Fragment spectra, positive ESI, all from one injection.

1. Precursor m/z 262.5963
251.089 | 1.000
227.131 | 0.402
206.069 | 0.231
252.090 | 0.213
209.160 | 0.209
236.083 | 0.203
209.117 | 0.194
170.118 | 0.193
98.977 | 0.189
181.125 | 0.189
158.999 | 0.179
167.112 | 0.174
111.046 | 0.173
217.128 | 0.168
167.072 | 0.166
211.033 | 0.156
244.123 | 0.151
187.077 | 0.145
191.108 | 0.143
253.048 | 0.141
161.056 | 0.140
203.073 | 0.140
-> Unknown. Eluted at 150 s.

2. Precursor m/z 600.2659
249.115 | 1.000 C14H17O4+
267.125 | 0.221 C14H19O5+
250.117 | 0.162
251.125 | 0.070
187.078 | 0.048 C12H11O2+
268.126 | 0.046
237.117 | 0.040
337.105 | 0.039
167.073 | 0.036 C9H11O3+
204.078 | 0.036
283.158 | 0.034
189.093 | 0.033 C12H13O2+
205.084 | 0.030
339.178 | 0.029
260.151 | 0.028
219.105 | 0.027 C13H15O3+
311.138 | 0.026
207.105 | 0.026
269.146 | 0.026
414.232 | 0.026
370.228 | 0.025
163.081 | 0.024
-> [M+NH4]+ of C28H38O13. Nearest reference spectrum Lyoniresinol 9'-glucoside, C(O)C1OC(OCC2C(CO)Cc3cc(OC)c(O)c(OC)c3C2c2cc(OC)c(O)c(OC)c2)C(O)C(O)C1O; the fit is partial, so an isomer is as likely. Alternative with the same formula: COc1cc(C2c3cc(OC)c(OC4OC(CO)C(O)C(O)C4O)c(OC)c3CC(CO)C2CO)cc(OC)c1O. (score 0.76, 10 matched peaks). Eluted at 162 s.

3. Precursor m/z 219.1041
219.104 | 1.000 C13H15O3+ (precursor)
189.093 | 0.434 C12H13O2+ (loss of CH2O)
174.069 | 0.232
159.081 | 0.202 C11H11O+ (loss of C2H4O2)
157.067 | 0.105 C11H9O+ (loss of C2H6O2)
169.069 | 0.097
105.036 | 0.090 C7H5O+
158.075 | 0.086
202.103 | 0.084
201.094 | 0.081 C13H13O2+ (loss of H2O)
197.016 | 0.071
187.071 | 0.068
141.075 | 0.066
179.001 | 0.062
186.072 | 0.062
191.108 | 0.057 C12H15O2+ (loss of CO)
195.052 | 0.056
153.125 | 0.054
211.096 | 0.054
204.054 | 0.052
171.051 | 0.050
201.137 | 0.050
-> The ion is C13H15O3+. Estimated probability 0.95. Eluted at 164 s.
Ranked candidates for C13H16O4 [M+H-H2O]+: CC(=O)c1ccc2c(c1)C(O)C(C(C)(C)O)O2 (15%); none of these (85%)

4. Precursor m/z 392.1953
260.153 | 1.000 C13H18N5O+
392.195 | 0.220 C18H26N5O5+ (precursor)
261.155 | 0.200
172.064 | 0.067 C8H6N5+
219.103 | 0.052 C13H15O3+
242.141 | 0.052
160.065 | 0.041
137.061 | 0.040
260.204 | 0.037
155.072 | 0.036
207.103 | 0.036
188.064 | 0.035
189.094 | 0.035
226.100 | 0.035
271.134 | 0.034
240.074 | 0.033
321.205 | 0.033
99.045 | 0.031
377.376 | 0.030
253.084 | 0.030
357.195 | 0.030
111.105 | 0.029
-> Likely formula C18H25N5O5 ([M+H]+, ion C18H26N5O5+). Estimated probability 0.91. Eluted at 172 s.
Ranked candidates for C18H25N5O5 [M+H]+: CCCCCC(O)c1cnc2c3ncn(C4OC(CO)C(O)C4O)c3ncn12 (in silico) (19%); CCCCCC(O)C#Cc1nc(N)c2ncn(C3OC(CO)C(O)C3O)c2n1 (12%); none of these (69%)

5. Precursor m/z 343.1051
181.053 | 1.000 C9H9O4+
163.078 | 0.759 C10H11O2+
325.093 | 0.187 C15H17O8+ (loss of H2O)
199.065 | 0.171
105.036 | 0.151
182.058 | 0.101
177.093 | 0.081 C11H13O2+
137.062 | 0.079 C8H9O2+
97.030 | 0.074 C5H5O2+
343.103 | 0.063 C15H19O9+ (precursor)
221.124 | 0.063
123.047 | 0.062 C7H7O2+
155.076 | 0.062
145.053 | 0.060
85.033 | 0.058
195.108 | 0.055
95.050 | 0.050 C6H7O+
175.112 | 0.046 C12H15O+
325.206 | 0.046
164.081 | 0.044
193.125 | 0.040 C12H17O2+
107.088 | 0.037
-> The ion is C15H19O9+. Estimated probability 0.99. Eluted at 174 s.

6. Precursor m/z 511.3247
267.160 | 1.000
181.051 | 0.350 C9H9O4+
268.163 | 0.198
343.108 | 0.062
182.054 | 0.051
197.080 | 0.043 C8H14NaO4+
152.045 | 0.037
344.103 | 0.037
151.041 | 0.036
509.239 | 0.032
199.062 | 0.031
273.114 | 0.031
159.080 | 0.028
313.099 | 0.028
111.111 | 0.025
269.166 | 0.024
285.112 | 0.023
260.071 | 0.022
317.137 | 0.022
301.135 | 0.021
380.184 | 0.021
81.037 | 0.020
-> The ion is C26H48NaO8+. Estimated probability 0.98. Eluted at 176 s.

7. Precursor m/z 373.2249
211.173 | 1.000 C13H23O2+
133.104 | 0.624
209.157 | 0.568 C13H21O2+
191.146 | 0.406 C13H19O+
137.099 | 0.382
193.161 | 0.354 C13H21O+
109.103 | 0.236 C8H13+
135.120 | 0.236
119.088 | 0.225
212.173 | 0.186
192.147 | 0.183
373.219 | 0.126
210.159 | 0.105
95.087 | 0.092 C7H11+
107.088 | 0.085 C8H11+
175.153 | 0.083
151.149 | 0.081 C11H19+
134.107 | 0.075
145.051 | 0.075 C6H9O4+
149.134 | 0.074 C11H17+
194.166 | 0.070
285.149 | 0.069 C18H21O3+ (loss of CH12O4)
-> Likely formula C19H32O7 ([M+H]+, ion C19H33O7+). Estimated probability 0.97. Eluted at 177 s.

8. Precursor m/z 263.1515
227.128 | 1.000 C12H19O4+ (loss of 2 H2O)
245.141 | 0.997 C12H21O5+ (loss of H2O)
125.098 | 0.529 C8H13O+
171.106 | 0.347
189.115 | 0.334 C9H17O4+ (loss of C3H6O2)
227.169 | 0.226
97.103 | 0.216 C7H13+
246.143 | 0.171
190.123 | 0.170
228.132 | 0.168
109.065 | 0.131 C7H9O+
126.102 | 0.112
161.065 | 0.081
176.079 | 0.081
247.135 | 0.081
143.105 | 0.077
99.091 | 0.073
107.095 | 0.072
217.120 | 0.072
107.101 | 0.070
110.112 | 0.068
191.146 | 0.068
-> Likely formula C12H22O6 ([M+H]+, ion C12H23O6+). Estimated probability 0.94. Eluted at 180 s.

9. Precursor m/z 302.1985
267.162 | 1.000 C15H23O4+ (loss of H2O + NH3)
249.150 | 0.325 C15H21O3+ (loss of 2 H2O + NH3)
209.119 | 0.214 C12H17O3+ (loss of C3H11NO2)
210.124 | 0.178
250.154 | 0.168
233.158 | 0.117
267.199 | 0.112
251.167 | 0.108
268.170 | 0.095
99.046 | 0.085 C5H7O2+
139.077 | 0.084 C8H11O2+
302.198 | 0.083 C15H28NO5+ (precursor)
207.141 | 0.080 C13H19O2+ (loss of C2H9NO3)
191.110 | 0.079 C12H15O2+
127.080 | 0.075
197.121 | 0.072
189.128 | 0.070 C13H17O+
285.171 | 0.070 C15H25O5+ (loss of NH3)
123.082 | 0.070 C8H11O+
137.063 | 0.065
231.140 | 0.065 C15H19O2+ (loss of H9NO3)
214.131 | 0.059
-> Likely formula C15H24O5 ([M+NH4]+, ion C15H28NO5+). Estimated probability 0.92. Eluted at 188 s.

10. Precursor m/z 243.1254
225.114 | 1.000 C12H17O4+ (loss of H2O)
243.125 | 0.749 C12H19O5+ (precursor)
197.118 | 0.664 C11H17O3+ (loss of CH2O2)
207.105 | 0.519 C12H15O3+ (loss of 2 H2O)
179.108 | 0.500 C11H15O2+ (loss of CH2O2 + H2O)
161.099 | 0.450 C11H13O+ (loss of CH6O4)
189.092 | 0.376 C12H13O2+ (loss of 3 H2O)
183.138 | 0.336
99.008 | 0.327 C4H3O3+
151.115 | 0.284 C10H15O+ (loss of C2H4O4)
133.103 | 0.260 C10H13+
241.208 | 0.255
109.033 | 0.232
226.120 | 0.207
113.063 | 0.194
111.044 | 0.172 C6H7O2+
105.072 | 0.159 C8H9+
147.141 | 0.149
93.072 | 0.140
210.072 | 0.138
113.867 | 0.135
197.162 | 0.135
-> Ion formula probably C12H19O5+. Estimated probability 0.77. Eluted at 210 s.

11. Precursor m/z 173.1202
155.109 | 1.000 C9H15O2+ (loss of H2O)
113.098 | 0.473 C7H13O+ (loss of C2H4O2)
95.087 | 0.419 C7H11+ (loss of C2H6O3)
137.098 | 0.344 C9H13O+ (loss of 2 H2O)
93.071 | 0.221 C7H9+ (loss of C2H8O3)
173.120 | 0.199 C9H17O3+ (precursor)
156.112 | 0.196
109.103 | 0.189 C8H13+ (loss of CH2O2 + H2O)
119.089 | 0.169
114.103 | 0.139
113.065 | 0.113
84.015 | 0.094
130.935 | 0.088
103.043 | 0.084
114.070 | 0.084
85.031 | 0.083
91.057 | 0.082 C7H7+ (loss of C2H10O3)
96.090 | 0.080
150.995 | 0.080
167.017 | 0.077
138.105 | 0.076
127.118 | 0.071
-> Likely formula C9H16O3 ([M+H]+, ion C9H17O3+). Estimated probability 0.92. Eluted at 212 s.
Ranked candidates for C9H16O3 [M+H]+: 4-oxononanoic acid, CCCCCC(=O)CCC(=O)O (19%); 6-(2-hydroxybutyl)oxan-2-one, CCC(O)CC1CCCC(=O)O1 (6%); none of these (75%)

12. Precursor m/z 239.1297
163.078 | 1.000 C10H11O2+ (loss of C3H8O2)
105.035 | 0.338 C7H5O+
164.080 | 0.140
239.129 | 0.114 C13H19O4+ (precursor)
208.072 | 0.052
223.168 | 0.049
106.038 | 0.044
95.087 | 0.034
153.091 | 0.033
229.096 | 0.032
123.046 | 0.031
201.078 | 0.030
209.099 | 0.029
177.099 | 0.028
204.068 | 0.028
223.134 | 0.028
123.120 | 0.027
179.147 | 0.027
107.088 | 0.026
165.046 | 0.026
203.118 | 0.025
165.081 | 0.025
-> Likely formula C13H18O4 ([M+H]+, ion C13H19O4+). Estimated probability 0.95. Eluted at 234 s.
Ranked candidates for C13H18O4 [M+H]+: 1-(2-hydroxypropoxy)propan-2-yl benzoate, CC(O)COCC(C)OC(=O)c1ccccc1 (19%); 1-(1-hydroxypropan-2-yloxy)propan-2-yl benzoate, CC(CO)OCC(C)OC(=O)c1ccccc1 (9%); 2-(2-hydroxypropoxy)propyl benzoate, CC(O)COC(C)COC(=O)c1ccccc1 (8%); 3-(3-hydroxypropoxy)propyl benzoate, O=C(OCCCOCCCO)c1ccccc1 (6%); 2-(1-hydroxypropan-2-yloxy)propyl benzoate, CC(CO)OC(C)COC(=O)c1ccccc1 (4%); none of these (54%)

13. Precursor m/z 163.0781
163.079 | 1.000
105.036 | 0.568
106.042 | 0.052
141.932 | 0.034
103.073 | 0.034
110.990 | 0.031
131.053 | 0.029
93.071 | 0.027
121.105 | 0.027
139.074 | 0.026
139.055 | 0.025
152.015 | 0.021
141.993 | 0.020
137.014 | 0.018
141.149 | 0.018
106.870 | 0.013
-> Unassigned. Eluted at 235 s.

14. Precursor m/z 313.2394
149.062 | 1.000 C9H9O2+
295.228 | 0.217 C18H31O3+ (loss of H2O)
277.218 | 0.184 C18H29O2+ (loss of 2 H2O)
105.037 | 0.181
279.233 | 0.127
150.064 | 0.074
93.076 | 0.044
165.128 | 0.044 C11H17O+
278.212 | 0.044
113.098 | 0.042 C7H13O+
119.092 | 0.039
125.101 | 0.037
139.078 | 0.037
97.104 | 0.037
241.198 | 0.035
159.118 | 0.035
296.235 | 0.034
163.148 | 0.032
149.097 | 0.031
121.102 | 0.030
189.112 | 0.030
229.114 | 0.030
-> Likely formula C18H32O4 ([M+H]+, ion C18H33O4+). Estimated probability 0.76. Eluted at 314 s.

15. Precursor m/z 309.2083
193.125 | 1.000 C12H17O2+
291.198 | 0.260 C18H27O3+ (loss of H2O)
194.128 | 0.177
293.212 | 0.170
275.202 | 0.099
309.207 | 0.070 C18H29O4+ (precursor)
95.087 | 0.062 C7H11+
290.215 | 0.061
139.076 | 0.057 C8H11O2+
125.097 | 0.055 C8H13O+
307.187 | 0.054
181.124 | 0.053 C11H17O2+
292.203 | 0.050
165.129 | 0.049 C11H17O+
164.111 | 0.048
165.093 | 0.047 C10H13O2+
135.117 | 0.045 C10H15+
257.193 | 0.045
249.148 | 0.044 C15H21O3+ (loss of C3H8O)
307.226 | 0.044
307.097 | 0.042
151.112 | 0.041 C10H15O+
-> The ion is C18H29O4+. Estimated probability 1.00. Eluted at 347 s.

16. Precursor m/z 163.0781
163.078 | 1.000 C10H11O2+ (precursor)
105.036 | 0.538 C7H5O+ (loss of C3H6O)
106.043 | 0.115
91.060 | 0.047
142.095 | 0.033
107.087 | 0.030 C8H11+ (loss of C2O2)
128.069 | 0.025
105.101 | 0.012
-> The ion is C10H11O2+. Estimated probability 1.00. Eluted at 359 s.
Ranked candidates: Allyl benzoate, C=CCOC(=O)c1ccccc1 as [M+H]+ (20%); Benzoylacetone, CC(=O)CC(=O)c1ccccc1 as [M+H]+ (11%); 3-hydroxypropyl benzoate, O=C(OCCCO)c1ccccc1 as [M+H-H2O]+ (6%); none of these (63%)

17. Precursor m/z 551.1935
149.062 | 1.000 C9H9O2+
193.089 | 0.422 C11H13O3+
341.104 | 0.160 C19H17O6+
105.036 | 0.128
150.064 | 0.126
163.077 | 0.111 C10H11O2+
194.091 | 0.109
333.096 | 0.068
362.127 | 0.050
385.133 | 0.048 C21H21O7+
549.330 | 0.037
351.142 | 0.035
249.153 | 0.034
221.124 | 0.033
342.104 | 0.033
227.129 | 0.033
371.124 | 0.028
126.976 | 0.028
171.103 | 0.028
193.128 | 0.027
229.087 | 0.026
382.219 | 0.026
-> Likely formula C30H30O10 ([M+H]+, ion C30H31O10+). Estimated probability 0.94. Eluted at 364 s.
Ranked candidates for C30H30O10 [M+H]+: O=C(OCCOCCOC(=O)c1ccccc1C(=O)OCCOCCOC(=O)c1ccccc1)c1ccccc1 (in silico) (22%); none of these (78%)

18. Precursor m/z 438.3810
421.356 | 1.000 C23H49O6+ (loss of NH3)
422.358 | 0.265
239.152 | 0.198 C10H23O6+
438.381 | 0.160 C23H52NO6+ (precursor)
180.993 | 0.148
133.090 | 0.105
177.114 | 0.083
423.254 | 0.080
89.062 | 0.072
221.138 | 0.050
349.179 | 0.042
237.054 | 0.038
340.208 | 0.037
423.360 | 0.033
127.150 | 0.029
315.291 | 0.028
85.105 | 0.024
377.329 | 0.023
111.121 | 0.022
-> Likely formula C23H48O6 ([M+NH4]+, ion C23H52NO6+). Class: Organooxygen compounds. Estimated probability 0.94. Eluted at 405 s.
Ranked candidates for C23H48O6 [M+NH4]+: 2-[2-[2-[2-(2-tridecoxyethoxy)ethoxy]ethoxy]ethoxy]ethanol, CCCCCCCCCCCCCOCCOCCOCCOCCOCCO (37%); CCCCCCCCCCC(C)COCCOCCOCCOCCOCCO (in silico) (3%); none of these (60%)

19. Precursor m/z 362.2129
250.088 | 1.000 C16H12NO2+
163.078 | 0.945 C10H11O2+
232.077 | 0.797 C16H10NO+
164.081 | 0.272
204.083 | 0.250 C15H10N+
105.036 | 0.190 C7H5O+
251.093 | 0.182
233.082 | 0.158
203.076 | 0.122
347.317 | 0.064
143.073 | 0.062
179.090 | 0.062
176.073 | 0.061 C10H10NO2+
342.171 | 0.061
127.113 | 0.060 C8H15O+
348.320 | 0.060
314.317 | 0.058
98.074 | 0.057
161.130 | 0.056
235.186 | 0.055
218.854 | 0.053
149.137 | 0.052
-> Octocrylene, CCCCC(CC)COC(=O)C(C#N)=C(c1ccccc1)c1ccccc1 or a close isomer (C24H27NO2, [M+H]+). Estimated probability 0.94. Eluted at 441 s.
Ranked candidates for C24H27NO2 [M+H]+: Octocrylene, CCCCC(CC)COC(=O)C(C#N)=C(c1ccccc1)c1ccccc1 (28%); octan-2-yl 2-cyano-3,3-diphenylprop-2-enoate, CCCCCCC(C)OC(=O)C(C#N)=C(c1ccccc1)c1ccccc1 (4%); none of these (68%)

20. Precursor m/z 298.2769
257.251 | 1.000 C16H33O2+ (loss of C2H3N)
239.240 | 0.347 C16H31O+ (loss of C2H5NO)
258.252 | 0.223
275.261 | 0.165
95.088 | 0.065
240.243 | 0.052
103.078 | 0.052 C5H11O2+
109.104 | 0.051 C8H13+
123.119 | 0.050 C9H15+
137.135 | 0.042 C10H17+
111.118 | 0.040 C8H15+
85.105 | 0.039
89.062 | 0.033
97.104 | 0.032
135.123 | 0.031
221.226 | 0.030
173.158 | 0.028
83.089 | 0.026
117.092 | 0.024
257.301 | 0.023
143.114 | 0.023
276.265 | 0.023
-> The ion is C18H36NO2+. Estimated probability 0.95. Eluted at 460 s.

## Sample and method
Organism or sample type: Homo sapiens
MS platform: maXis
Preparation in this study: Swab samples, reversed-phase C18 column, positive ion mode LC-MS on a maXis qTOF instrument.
Study design: Skin and body-site metabolomes of human volunteers (surfers) sampled at several body sites. Each volunteer was swabbed at up to nine body sites, allowing comparison of metabolite profiles between body sites.
Material: swab, eye
Method: C18 column, positive mode, maXis
Study: Surferbiome Morocco
Keywords: surferbiome, americangut
MassIVE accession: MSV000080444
